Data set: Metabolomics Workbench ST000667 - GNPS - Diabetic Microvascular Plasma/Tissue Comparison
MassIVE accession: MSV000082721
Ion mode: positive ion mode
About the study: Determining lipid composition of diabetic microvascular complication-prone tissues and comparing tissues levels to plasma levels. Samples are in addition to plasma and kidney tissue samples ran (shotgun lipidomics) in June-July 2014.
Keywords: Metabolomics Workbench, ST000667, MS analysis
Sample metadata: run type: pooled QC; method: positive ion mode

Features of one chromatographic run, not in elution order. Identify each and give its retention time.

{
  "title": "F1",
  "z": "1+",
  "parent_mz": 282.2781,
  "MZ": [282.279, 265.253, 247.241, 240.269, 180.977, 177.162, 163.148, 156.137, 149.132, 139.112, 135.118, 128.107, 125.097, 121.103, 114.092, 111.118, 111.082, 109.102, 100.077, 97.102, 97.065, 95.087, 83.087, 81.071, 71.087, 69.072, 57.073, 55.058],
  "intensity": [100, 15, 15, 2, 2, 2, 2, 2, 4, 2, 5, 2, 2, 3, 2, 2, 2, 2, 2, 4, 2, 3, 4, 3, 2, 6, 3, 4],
  "label": ["precursor", "C18H33O+ (NH3 lost)", "C18H31+ (H2O + NH3 lost)", "C16H34N+ (C2H2O lost)", "", "", "", "C9H18NO+", "C11H17+", "C9H15O+", "", "C7H14NO+", "C8H13O+", "", "C6H12NO+", "C8H15+", "C7H11O+", "C8H13+", "", "C7H13+", "C6H9O+", "", "", "", "", "", "", ""]
}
Likely formula C18H35NO ([M+H]+, ion C18H36NO+). Class: Fatty Acyls. Elutes at 2.76 min.

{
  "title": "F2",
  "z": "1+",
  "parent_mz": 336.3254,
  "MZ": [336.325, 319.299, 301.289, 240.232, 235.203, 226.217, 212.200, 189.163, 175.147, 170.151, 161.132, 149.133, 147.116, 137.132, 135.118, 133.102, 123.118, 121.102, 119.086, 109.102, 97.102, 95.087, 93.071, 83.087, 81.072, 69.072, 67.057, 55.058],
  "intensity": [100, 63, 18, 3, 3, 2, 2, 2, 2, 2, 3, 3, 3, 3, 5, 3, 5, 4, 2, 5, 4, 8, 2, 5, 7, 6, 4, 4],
  "label": ["precursor", "C22H39O+ (NH3 lost)", "C22H37+ (H2O + NH3 lost)", "C15H30NO+ (C7H12 lost)", "", "", "", "", "", "", "C12H17+", "C11H17+", "C11H15+", "C10H17+", "", "C10H13+", "C9H15+", "C9H13+", "", "C8H13+", "C7H13+", "", "", "", "", "", "", ""]
}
Ion formula C22H42NO+; adduct and structure open. Elutes at 3.87 min.

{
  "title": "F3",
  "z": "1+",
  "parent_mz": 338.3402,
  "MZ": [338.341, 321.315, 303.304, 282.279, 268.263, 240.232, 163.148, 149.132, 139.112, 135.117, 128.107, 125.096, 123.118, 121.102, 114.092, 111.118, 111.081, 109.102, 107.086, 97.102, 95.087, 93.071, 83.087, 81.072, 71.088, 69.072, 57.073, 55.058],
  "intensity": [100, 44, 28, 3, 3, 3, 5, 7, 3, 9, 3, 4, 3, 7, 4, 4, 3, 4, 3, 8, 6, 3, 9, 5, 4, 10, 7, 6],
  "label": ["precursor", "C22H41O+ (NH3 lost)", "C22H39+ (H2O + NH3 lost)", "C18H36NO+ (C4H8 lost)", "C17H34NO+ (C5H10 lost)", "C15H30NO+ (C7H14 lost)", "C12H19+", "C11H17+", "C9H15O+", "C10H15+", "C7H14NO+", "C8H13O+", "C9H15+", "C9H13+", "C6H12NO+", "C8H15+", "C7H11O+", "C8H13+", "C8H11+", "", "", "", "", "", "", "", "", ""]
}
Ion formula C22H44NO+; adduct and structure open. Class: Fatty Acyls. Elutes at 4.51 min.

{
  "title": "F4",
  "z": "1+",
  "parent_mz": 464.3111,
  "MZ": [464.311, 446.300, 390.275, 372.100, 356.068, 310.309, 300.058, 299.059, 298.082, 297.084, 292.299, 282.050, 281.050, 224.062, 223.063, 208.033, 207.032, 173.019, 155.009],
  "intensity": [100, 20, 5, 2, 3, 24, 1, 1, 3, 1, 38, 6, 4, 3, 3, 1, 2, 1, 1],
  "label": ["precursor", "C23H45NO5P+ (H2O lost)", "C20H41NO4P+ (C3H6O2 lost)", "", "", "C20H40NO+", "", "", "", "", "C20H38N+", "", "", "", "", "", "", "C3H10O6P+", "C3H8O5P+"]
}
Tentative: LPE O-18:2 (C23H46NO6P, [M+H]+). Class: ether lysophosphatidylethanolamine. Elutes at 2.17 min.

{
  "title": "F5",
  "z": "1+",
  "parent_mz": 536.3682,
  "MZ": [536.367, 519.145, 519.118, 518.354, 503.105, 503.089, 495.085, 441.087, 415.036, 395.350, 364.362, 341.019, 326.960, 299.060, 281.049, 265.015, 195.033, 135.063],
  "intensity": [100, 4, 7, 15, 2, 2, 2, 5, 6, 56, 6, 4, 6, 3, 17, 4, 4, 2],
  "label": ["precursor", "", "", "", "", "", "", "", "", "C25H47O3+", "", "", "", "", "", "", "", ""]
}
Lipid: LPE 22:1 (C27H54NO7P, [M+H]+). Elutes at 3.67 min.

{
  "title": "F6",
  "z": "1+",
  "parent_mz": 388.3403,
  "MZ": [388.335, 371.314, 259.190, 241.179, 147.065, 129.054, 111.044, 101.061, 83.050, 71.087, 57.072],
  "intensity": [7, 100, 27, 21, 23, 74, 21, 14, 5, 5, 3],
  "label": ["", "C22H43O4+ (NH3 lost)", "C14H27O4+", "", "C6H11O4+", "C6H9O3+", "C6H7O2+", "C5H9O2+", "C5H7O+", "C5H11+", ""]
}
Ion formula C22H46NO4+; adduct and structure open. Class: Fatty Acyls. Elutes at 3.57 min.

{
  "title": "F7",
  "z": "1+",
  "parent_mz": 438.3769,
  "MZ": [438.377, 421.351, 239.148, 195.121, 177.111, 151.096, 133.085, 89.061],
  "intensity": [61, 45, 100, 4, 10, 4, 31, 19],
  "label": ["precursor", "C23H49O6+ (NH3 lost)", "C10H23O6+", "C8H19O5+", "", "", "", ""]
}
Likely formula C23H48O6 ([M+NH4]+, ion C23H52NO6+). Class: Organooxygen compounds. Elutes at 2.16 min.
Candidates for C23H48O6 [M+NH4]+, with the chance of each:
- 2-[2-[2-[2-(2-tridecoxyethoxy)ethoxy]ethoxy]ethoxy]ethanol, CCCCCCCCCCCCCOCCOCCOCCOCCOCCO (20%)
- CCCCCCCCCCCC(C)OCCOCCOCCOCCOCCO (in silico) (8%)
- CC(C)CC(C)CCCC(C)CCOCCOCCOCCOCCOCCO (3%)
- not listed (69%)

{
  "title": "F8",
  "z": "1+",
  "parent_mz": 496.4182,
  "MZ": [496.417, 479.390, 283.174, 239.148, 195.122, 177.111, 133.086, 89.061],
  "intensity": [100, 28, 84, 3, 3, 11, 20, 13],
  "label": ["precursor", "", "C12H27O7+", "C10H23O6+", "", "", "", ""]
}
Likely formula C26H54O7 ([M+NH4]+, ion C26H58NO7+). Class: Organooxygen compounds. Elutes at 2.56 min.
Candidates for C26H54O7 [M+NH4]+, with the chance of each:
- 3,6,9,12,15,18-Hexaoxadotriacontan-1-ol, CCCCCCCCCCCCCCOCCOCCOCCOCCOCCOCCO (30%)
- CCCCCCCCCCCCC(C)OCCOCCOCCOCCOCCOCCO (in silico) (7%)
- not listed (63%)

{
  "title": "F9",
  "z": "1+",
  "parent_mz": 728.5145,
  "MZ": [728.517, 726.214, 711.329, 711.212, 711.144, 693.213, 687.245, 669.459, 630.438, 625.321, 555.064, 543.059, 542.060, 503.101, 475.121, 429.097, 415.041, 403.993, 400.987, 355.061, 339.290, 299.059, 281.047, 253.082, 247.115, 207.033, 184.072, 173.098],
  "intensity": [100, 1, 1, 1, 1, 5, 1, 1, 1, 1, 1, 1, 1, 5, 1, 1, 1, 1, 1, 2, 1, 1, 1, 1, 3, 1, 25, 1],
  "label": ["precursor", "", "", "", "", "", "", "", "", "", "", "", "", "", "", "", "", "", "", "", "", "", "", "", "", "", "C5H15NO4P+", ""]
}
Lipid: PC 32:3 (C40H74NO8P, [M+H]+). Elutes at 5.17 min.

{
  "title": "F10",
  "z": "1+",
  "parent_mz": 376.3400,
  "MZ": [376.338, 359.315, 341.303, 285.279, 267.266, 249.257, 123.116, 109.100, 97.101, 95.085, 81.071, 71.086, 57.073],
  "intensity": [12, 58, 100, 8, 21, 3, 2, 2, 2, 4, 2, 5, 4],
  "label": ["precursor", "C21H43O4+ (NH3 lost)", "C21H41O3+ (H2O + NH3 lost)", "C18H37O2+ (C3H9NO2 lost)", "C18H35O+", "", "", "", "", "", "", "C5H11+", ""]
}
Likely formula C21H42O4 ([M+NH4]+, ion C21H46NO4+). Class: Glycerolipids. Elutes at 3.75 min.

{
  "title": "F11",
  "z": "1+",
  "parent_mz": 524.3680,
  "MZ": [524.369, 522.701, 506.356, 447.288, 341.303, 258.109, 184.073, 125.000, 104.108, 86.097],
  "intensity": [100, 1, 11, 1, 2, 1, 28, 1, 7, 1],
  "label": ["precursor", "", "", "", "C21H41O3+", "", "C5H15NO4P+", "C2H6O4P+", "C5H14NO+", ""]
}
LPC 18:0, C26H54NO7P, [M+H]+; lysophosphatidylcholine by its class-specific fragments. Elutes at 2.47 min.

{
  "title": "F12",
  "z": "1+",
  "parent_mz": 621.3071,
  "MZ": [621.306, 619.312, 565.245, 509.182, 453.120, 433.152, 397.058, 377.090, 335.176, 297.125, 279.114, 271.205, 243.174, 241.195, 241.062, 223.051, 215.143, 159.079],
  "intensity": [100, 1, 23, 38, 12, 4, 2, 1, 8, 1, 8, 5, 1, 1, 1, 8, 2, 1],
  "label": ["precursor", "", "C29H43O7P2+ (C4H8 lost)", "C25H35O7P2+", "C21H27O7P2+", "C19H31O7P2+", "C17H19O7P2+", "", "", "", "", "C19H27O+", "", "", "", "", "C15H19O+", ""]
}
Likely formula C33H50O7P2 ([M+H]+, ion C33H51O7P2+). Class: Benzene and substituted derivatives. Elutes at 4.73 min.
Candidates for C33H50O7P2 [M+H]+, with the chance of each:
- CC(C)(C)c1ccc(OP2OCC3(CO2)COP(=O)(Oc2ccc(C(C)(C)C)cc2C(C)(C)C)OC3)c(C(C)(C)C)c1 (30%)
- CC(C)(C)c1ccc(OP2(=O)OCC3(CO2)COP(=O)(c2ccc(C(C)(C)C)cc2C(C)(C)C)OC3)c(C(C)(C)C)c1 (in silico) (4%)
- not listed (66%)

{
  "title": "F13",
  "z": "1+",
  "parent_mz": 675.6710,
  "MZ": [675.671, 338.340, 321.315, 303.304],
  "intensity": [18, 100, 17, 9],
  "label": ["precursor", "C22H44NO+", "C22H41O+", "C22H39+"]
}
Ion formula C44H87N2O2+; adduct and structure open. Class: Fatty Acyls. Elutes at 4.53 min.

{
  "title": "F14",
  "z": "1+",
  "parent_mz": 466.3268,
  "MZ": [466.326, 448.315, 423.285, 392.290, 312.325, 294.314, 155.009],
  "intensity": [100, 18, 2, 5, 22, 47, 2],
  "label": ["precursor", "C23H47NO5P+ (H2O lost)", "", "C20H43NO4P+ (C3H6O2 lost)", "C20H42NO+", "C20H40N+", ""]
}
Likely formula C23H48NO6P ([M+H]+, ion C23H49NO6P+). Class: Glycerophospholipids. Elutes at 2.94 min.
